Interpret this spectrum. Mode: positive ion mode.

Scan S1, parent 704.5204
123.0380|0.09  137.0546|0.05  184.0701|1.00 [C5H15NO4P+]  185.0815|0.11  237.1066|0.05  321.1217|0.05  387.2021|0.05 [C23H32O3P+]  563.4902|0.13  564.5069|0.08 [C32H71NO4P+ loss of C6H4O4]  566.5400|0.06
-> Lipid: PC 30:1 (C38H74NO8P, [M+H]+). It comes off at 9.4 min.

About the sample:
Mass spectrometer: maXis
Sample: method: LC-MS maXis; run type: blank
Title: Fecul Cultures with Microbially Conjugated Bile Acids
